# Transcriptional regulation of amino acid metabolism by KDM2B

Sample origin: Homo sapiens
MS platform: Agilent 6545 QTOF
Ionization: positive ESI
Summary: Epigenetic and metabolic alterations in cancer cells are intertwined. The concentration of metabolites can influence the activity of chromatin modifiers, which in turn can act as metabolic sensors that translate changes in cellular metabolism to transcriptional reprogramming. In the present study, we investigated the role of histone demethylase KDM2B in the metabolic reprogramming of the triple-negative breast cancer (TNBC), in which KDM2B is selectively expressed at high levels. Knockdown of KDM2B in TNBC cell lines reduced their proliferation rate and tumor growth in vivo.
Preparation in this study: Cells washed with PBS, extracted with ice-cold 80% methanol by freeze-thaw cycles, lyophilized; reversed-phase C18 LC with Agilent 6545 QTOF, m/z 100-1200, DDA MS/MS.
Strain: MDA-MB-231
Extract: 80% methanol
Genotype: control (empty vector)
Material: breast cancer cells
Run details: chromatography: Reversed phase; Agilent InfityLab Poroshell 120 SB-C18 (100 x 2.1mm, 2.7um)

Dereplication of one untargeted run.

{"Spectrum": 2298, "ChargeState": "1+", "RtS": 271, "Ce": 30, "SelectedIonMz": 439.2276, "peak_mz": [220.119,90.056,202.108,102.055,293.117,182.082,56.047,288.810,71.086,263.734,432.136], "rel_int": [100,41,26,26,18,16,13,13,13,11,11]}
Composition C18H35N2O10+; not identified further.
Fragment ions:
  71.086 C5H11+
  90.056 C3H8NO2+
  102.055 C4H8NO2+
  182.082 C9H12NO3+
  202.108 C9H16NO4+
  220.119 C9H18NO5+

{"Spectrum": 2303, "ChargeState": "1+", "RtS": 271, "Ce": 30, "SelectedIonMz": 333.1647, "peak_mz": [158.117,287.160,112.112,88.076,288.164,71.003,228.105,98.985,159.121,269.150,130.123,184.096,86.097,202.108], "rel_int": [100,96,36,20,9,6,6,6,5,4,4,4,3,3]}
Likely formula C14H24N2O7 ([M+H]+, ion C14H25N2O7+). Class: Carboxylic acids and derivatives.
Chance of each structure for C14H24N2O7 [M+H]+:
  CC(C)CC(NC(C)C(=O)NC(CCC(=O)O)C(=O)O)C(=O)O (in silico), p=0.12
  CCC(C)C(NC(C)C(=O)NC(CCC(=O)O)C(=O)O)C(=O)O (in silico), p=0.05
  something else, p=0.83
Fragment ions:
  88.076 C4H10NO+
  112.112 C7H14N+
  158.117 C8H16NO2+
  269.150 C13H21N2O4+
  287.160 C13H23N2O5+

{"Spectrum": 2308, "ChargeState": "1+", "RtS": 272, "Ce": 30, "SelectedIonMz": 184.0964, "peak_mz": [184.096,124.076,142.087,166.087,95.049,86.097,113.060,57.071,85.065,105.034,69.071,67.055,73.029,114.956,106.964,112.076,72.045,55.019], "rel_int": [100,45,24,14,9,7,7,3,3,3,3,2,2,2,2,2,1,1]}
Composition C9H14NO3+; not identified further.
Fragment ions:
  57.071 C4H9+
  67.055 C5H7+
  69.071 C5H9+
  73.029 C3H5O2+
  85.065 C5H9O+
  86.097 C5H12N+
  95.049 C6H7O+
  105.034 C7H5O+
  113.060 C6H9O2+
  124.076 C7H10NO+
  142.087 C7H12NO2+
  166.087 C9H12NO2+
  184.096 C9H14NO3+ (precursor)

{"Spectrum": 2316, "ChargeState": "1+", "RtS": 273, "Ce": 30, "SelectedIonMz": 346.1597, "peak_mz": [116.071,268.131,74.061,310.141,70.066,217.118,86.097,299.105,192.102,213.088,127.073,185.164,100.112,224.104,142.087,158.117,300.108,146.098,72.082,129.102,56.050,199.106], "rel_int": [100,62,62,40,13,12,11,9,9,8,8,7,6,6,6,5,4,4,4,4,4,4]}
Likely formula C14H23N3O7 ([M+H]+, ion C14H24N3O7+).
Fragment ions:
  70.066 C4H8N+
  74.061 C3H8NO+
  86.097 C5H12N+
  100.112 C6H14N+
  116.071 C5H10NO2+
  142.087 C7H12NO2+
  146.098 C10H12N+
  158.117 C8H16NO2+
  192.102 C11H14NO2+
  213.088 C9H13N2O4+
  217.118 C9H17N2O4+
  224.104 C10H14N3O3+
  268.131 C12H18N3O4+
  310.141 C14H20N3O5+

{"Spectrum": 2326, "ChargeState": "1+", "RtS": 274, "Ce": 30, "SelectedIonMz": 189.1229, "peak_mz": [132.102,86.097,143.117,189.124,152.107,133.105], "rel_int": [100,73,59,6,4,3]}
Likely formula C8H16N2O3 ([M+H]+, ion C8H17N2O3+). Class: Carboxylic acids and derivatives.
Chance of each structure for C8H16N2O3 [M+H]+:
  Gly-Ile, CCC(C)C(NC(=O)CN)C(=O)O, p=0.15
  Gly-Leu, CC(C)CC(NC(=O)CN)C(=O)O, p=0.12
  something else, p=0.73
Fragment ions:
  86.097 C5H12N+
  132.102 C6H14NO2+
  143.117 C7H15N2O+
  189.124 C8H17N2O3+ (precursor)

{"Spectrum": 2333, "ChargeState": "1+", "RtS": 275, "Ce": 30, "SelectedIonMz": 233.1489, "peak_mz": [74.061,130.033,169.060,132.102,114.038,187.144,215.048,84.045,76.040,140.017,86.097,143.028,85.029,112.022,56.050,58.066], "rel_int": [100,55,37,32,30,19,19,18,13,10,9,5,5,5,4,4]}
Likely formula C10H20N2O4 ([M+H]+, ion C10H21N2O4+). Class: Carboxylic acids and derivatives.
Fragment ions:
  56.050 C3H6N+
  74.061 C3H8NO+
  76.040 C2H6NO2+
  84.045 C4H6NO+
  85.029 C4H5O2+
  86.097 C5H12N+
  132.102 C6H14NO2+
  187.144 C9H19N2O2+

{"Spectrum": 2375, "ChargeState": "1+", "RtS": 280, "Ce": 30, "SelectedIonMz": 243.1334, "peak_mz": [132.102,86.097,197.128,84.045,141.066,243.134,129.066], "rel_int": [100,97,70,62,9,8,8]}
Likely formula C11H18N2O4 ([M+H]+, ion C11H19N2O4+). Class: Carboxylic acids and derivatives.
Chance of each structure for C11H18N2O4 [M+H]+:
  Pyroglutamylleucine, CC(C)CC(NC(=O)C1CCC(=O)N1)C(=O)O, p=0.13
  CC(C)CC1NC(=O)C(CCC(=O)O)NC1=O, p=0.03
  something else, p=0.84
Fragment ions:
  84.045 C4H6NO+
  86.097 C5H12N+
  129.066 C5H9N2O2+
  132.102 C6H14NO2+
  141.066 C6H9N2O2+
  243.134 C11H19N2O4+ (precursor)

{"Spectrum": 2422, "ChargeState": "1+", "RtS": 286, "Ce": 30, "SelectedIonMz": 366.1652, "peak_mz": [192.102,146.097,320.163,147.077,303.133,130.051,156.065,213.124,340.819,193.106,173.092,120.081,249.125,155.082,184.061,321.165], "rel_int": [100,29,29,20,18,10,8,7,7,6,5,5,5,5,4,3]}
Composition C17H24N3O6+; not identified further. Class: Carboxylic acids and derivatives.
Fragment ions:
  120.081 C8H10N+
  130.051 C5H8NO3+
  146.097 C10H12N+
  147.077 C5H11N2O3+
  155.082 C7H11N2O2+
  173.092 C7H13N2O3+
  184.061 C8H10NO4+
  192.102 C11H14NO2+
  213.124 C10H17N2O3+
  249.125 C13H17N2O3+

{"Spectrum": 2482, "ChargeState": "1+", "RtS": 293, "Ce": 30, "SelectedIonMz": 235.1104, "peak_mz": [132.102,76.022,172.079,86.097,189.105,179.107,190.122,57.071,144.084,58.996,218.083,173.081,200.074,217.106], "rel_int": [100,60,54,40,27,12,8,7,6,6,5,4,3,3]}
No confident match or formula.

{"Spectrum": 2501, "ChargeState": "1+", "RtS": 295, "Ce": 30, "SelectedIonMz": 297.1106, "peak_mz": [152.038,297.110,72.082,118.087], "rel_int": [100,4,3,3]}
Likely formula C10H20N2O6S ([M+H]+, ion C10H21N2O6S+). Class: Carboxylic acids and derivatives.
Chance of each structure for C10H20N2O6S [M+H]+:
  CC(NCCS(=O)(=O)O)C(=O)NC(C(=O)O)C(C)C (in silico), p=0.05
  CC(C)C(NC(=O)CN(C)CCS(=O)(=O)O)C(=O)O (in silico), p=0.05
  something else, p=0.90
Fragment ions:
  152.038 C4H10NO3S+
  297.110 C10H21N2O6S+ (precursor)

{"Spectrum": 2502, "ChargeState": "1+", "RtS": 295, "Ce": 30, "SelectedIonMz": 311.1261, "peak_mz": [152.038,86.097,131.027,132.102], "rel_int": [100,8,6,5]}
Likely formula C11H22N2O6S ([M+H]+, ion C11H23N2O6S+). Class: Carboxylic acids and derivatives.
Fragment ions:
  86.097 C5H12N+
  131.027 C4H7N2OS+
  132.102 C6H14NO2+
  152.038 C4H10NO3S+

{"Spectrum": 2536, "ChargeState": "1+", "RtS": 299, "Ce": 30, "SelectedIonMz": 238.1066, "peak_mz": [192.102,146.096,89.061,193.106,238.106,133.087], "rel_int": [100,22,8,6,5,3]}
Likely formula C12H15NO4 ([M+H]+, ion C12H16NO4+). Class: Carboxylic acids and derivatives.
Chance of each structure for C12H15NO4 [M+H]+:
  1-carboxyethylphenylalanine, CC(NC(Cc1ccccc1)C(=O)O)C(=O)O, p=0.30
  something else, p=0.70
Fragment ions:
  89.061 C4H9O2+
  192.102 C11H14NO2+
  238.106 C12H16NO4+ (precursor)

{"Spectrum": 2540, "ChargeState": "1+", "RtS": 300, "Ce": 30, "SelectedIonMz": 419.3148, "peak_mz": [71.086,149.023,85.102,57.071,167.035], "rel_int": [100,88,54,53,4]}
No annotation.

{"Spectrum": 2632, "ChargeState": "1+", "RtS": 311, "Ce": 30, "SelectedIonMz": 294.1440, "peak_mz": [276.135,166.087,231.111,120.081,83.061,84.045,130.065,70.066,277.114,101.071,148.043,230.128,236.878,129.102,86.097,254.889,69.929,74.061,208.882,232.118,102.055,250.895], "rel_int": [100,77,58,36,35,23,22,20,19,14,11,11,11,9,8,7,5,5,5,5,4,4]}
Likely formula C14H19N3O4 ([M+H]+, ion C14H20N3O4+). Class: Carboxylic acids and derivatives.
Chance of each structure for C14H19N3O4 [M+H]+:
  Gln-Phe, NC(=O)CCC(N)C(=O)NC(Cc1ccccc1)C(=O)O, p=0.49
  something else, p=0.51
Fragment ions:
  70.066 C4H8N+
  74.061 C3H8NO+
  83.061 C4H7N2+
  84.045 C4H6NO+
  86.097 C5H12N+
  101.071 C4H9N2O+
  102.055 C4H8NO2+
  120.081 C8H10N+
  129.102 C6H13N2O+
  130.065 C9H8N+
  166.087 C9H12NO2+
  276.135 C14H18N3O3+

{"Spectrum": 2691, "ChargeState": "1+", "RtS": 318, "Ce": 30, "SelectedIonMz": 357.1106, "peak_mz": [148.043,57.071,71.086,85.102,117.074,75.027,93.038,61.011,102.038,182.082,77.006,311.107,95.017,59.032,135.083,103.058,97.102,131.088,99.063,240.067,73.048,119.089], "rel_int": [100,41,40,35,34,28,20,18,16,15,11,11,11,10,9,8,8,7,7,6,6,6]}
Likely formula C15H20N2O6S ([M+H]+, ion C15H21N2O6S+). Class: Carboxylic acids and derivatives.
Fragment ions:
  57.071 C4H9+
  61.011 C2H5S+
  71.086 C5H11+
  75.027 C3H7S+
  77.006 C2H5OS+
  85.102 C6H13+
  93.038 C3H9OS+
  95.017 C2H7O2S+
  97.102 C7H13+
  102.038 C4H8NS+
  103.058 C5H11S+
  117.074 C6H13S+
  119.089 C6H15S+
  135.083 C6H15OS+
  148.043 C5H10NO2S+
  182.082 C9H12NO3+
  311.107 C14H19N2O4S+

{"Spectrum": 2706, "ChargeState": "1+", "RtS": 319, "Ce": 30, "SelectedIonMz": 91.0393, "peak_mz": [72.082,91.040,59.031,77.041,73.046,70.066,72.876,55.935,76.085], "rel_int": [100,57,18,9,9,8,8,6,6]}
Not annotated.

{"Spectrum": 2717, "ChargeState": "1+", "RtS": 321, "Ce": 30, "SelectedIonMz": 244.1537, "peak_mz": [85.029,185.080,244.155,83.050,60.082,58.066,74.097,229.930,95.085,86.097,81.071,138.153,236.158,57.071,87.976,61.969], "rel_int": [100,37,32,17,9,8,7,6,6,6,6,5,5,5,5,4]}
[M+H]+ of CAR 5:1, C12H21NO4 (rule-based lipid annotation).
Fragment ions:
  57.071 C4H9+
  58.066 C3H8N+
  60.082 C3H10N+
  74.097 C4H12N+
  81.071 C6H9+
  83.050 C5H7O+
  85.029 C4H5O2+
  86.097 C5H12N+
  95.085 C7H11+
  244.155 C12H22NO4+ (precursor)

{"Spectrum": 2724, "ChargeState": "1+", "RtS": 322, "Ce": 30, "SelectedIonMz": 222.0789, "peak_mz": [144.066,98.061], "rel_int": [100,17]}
Composition C8H16NO4S+; not identified further. Class: Carboxylic acids and derivatives.
Fragment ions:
  98.061 C5H8NO+
  144.066 C6H10NO3+

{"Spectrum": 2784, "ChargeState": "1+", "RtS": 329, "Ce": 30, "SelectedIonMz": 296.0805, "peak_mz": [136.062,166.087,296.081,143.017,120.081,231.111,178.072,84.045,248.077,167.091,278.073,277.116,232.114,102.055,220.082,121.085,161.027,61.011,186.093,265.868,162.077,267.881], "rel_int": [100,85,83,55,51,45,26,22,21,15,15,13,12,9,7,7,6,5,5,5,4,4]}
Composition C11H14N5O3S+; not identified further. Another ion of the same compound would help confirm this.
Fragment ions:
  61.011 C2H5S+
  84.045 C4H6NO+
  102.055 C4H8NO2+
  120.081 C8H10N+
  136.062 C5H6N5+
  143.017 C6H7O2S+
  161.027 C6H9O3S+
  166.087 C9H12NO2+
  231.111 C11H13N5O+•
  296.081 C11H14N5O3S+ (precursor)

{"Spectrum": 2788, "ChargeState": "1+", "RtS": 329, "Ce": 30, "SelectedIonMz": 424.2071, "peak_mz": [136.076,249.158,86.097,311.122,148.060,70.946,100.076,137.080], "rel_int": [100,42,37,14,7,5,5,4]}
Likely formula C20H29N3O7 ([M+H]+, ion C20H30N3O7+).
Chance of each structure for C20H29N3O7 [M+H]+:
  Tyr-Leu-Glu, CC(C)CC(NC(=O)C(N)Cc1ccc(O)cc1)C(=O)NC(CCC(=O)O)C(=O)O, p=0.49
  Tyr-Ile-Glu, CCC(C)C(NC(=O)C(N)Cc1ccc(O)cc1)C(=O)NC(CCC(=O)O)C(=O)O, p=0.05
  something else, p=0.46
Fragment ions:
  86.097 C5H12N+
  100.076 C5H10NO+
  136.076 C8H10NO+

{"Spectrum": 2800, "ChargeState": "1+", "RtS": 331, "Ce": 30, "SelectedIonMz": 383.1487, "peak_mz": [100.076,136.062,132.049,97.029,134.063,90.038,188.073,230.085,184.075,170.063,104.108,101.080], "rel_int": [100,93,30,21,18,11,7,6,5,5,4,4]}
Likely formula C15H22N6O4S ([M+H]+, ion C15H23N6O4S+). Class: 5'-deoxyribonucleosides.
Chance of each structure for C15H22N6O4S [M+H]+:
  CC(=O)NCCCSCC1OC(n2cnc3c(N)ncnc32)C(O)C1O (in silico), p=0.22
  something else, p=0.78
Fragment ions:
  90.038 C3H8NS+
  97.029 C5H5O2+
  100.076 C5H10NO+
  132.049 C5H10NOS+
  134.063 C5H12NOS+
  136.062 C5H6N5+
  230.085 C10H16NO3S+

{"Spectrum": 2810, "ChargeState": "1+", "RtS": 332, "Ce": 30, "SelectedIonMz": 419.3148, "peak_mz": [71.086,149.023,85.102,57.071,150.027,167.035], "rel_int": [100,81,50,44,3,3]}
No annotation.

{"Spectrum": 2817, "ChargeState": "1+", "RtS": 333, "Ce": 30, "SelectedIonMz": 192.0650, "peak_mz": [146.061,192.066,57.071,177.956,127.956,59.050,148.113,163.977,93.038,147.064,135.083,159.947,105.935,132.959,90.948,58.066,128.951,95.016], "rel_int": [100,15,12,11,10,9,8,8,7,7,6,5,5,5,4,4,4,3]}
Likely formula C10H9NO3 ([M+H]+, ion C10H10NO3+).
Chance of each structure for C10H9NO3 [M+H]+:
  5-hydroxyindole-3-acetic acid, O=C(O)Cc1c[nH]c2ccc(O)cc12, p=0.17
  something else, p=0.83
Fragment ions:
  146.061 C9H8NO+
  192.066 C10H10NO3+ (precursor)

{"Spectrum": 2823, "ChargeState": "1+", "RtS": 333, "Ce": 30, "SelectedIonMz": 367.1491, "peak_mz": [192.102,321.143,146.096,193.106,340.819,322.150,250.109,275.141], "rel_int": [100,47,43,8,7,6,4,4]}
Likely formula C17H22N2O7 ([M+H]+, ion C17H23N2O7+). Class: Carboxylic acids and derivatives.
Chance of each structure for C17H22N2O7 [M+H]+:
  CC(NC(Cc1ccccc1)C(=O)O)C(=O)NC(CCC(=O)O)C(=O)O (in silico), p=0.17
  something else, p=0.83
Fragment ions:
  192.102 C11H14NO2+
  250.109 C13H16NO4+

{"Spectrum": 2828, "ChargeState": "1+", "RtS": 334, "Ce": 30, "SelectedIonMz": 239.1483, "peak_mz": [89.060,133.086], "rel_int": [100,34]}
Composition C10H23O6+; not identified further. Class: Organooxygen compounds.
Fragment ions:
  89.060 C4H9O2+
  133.086 C6H13O3+
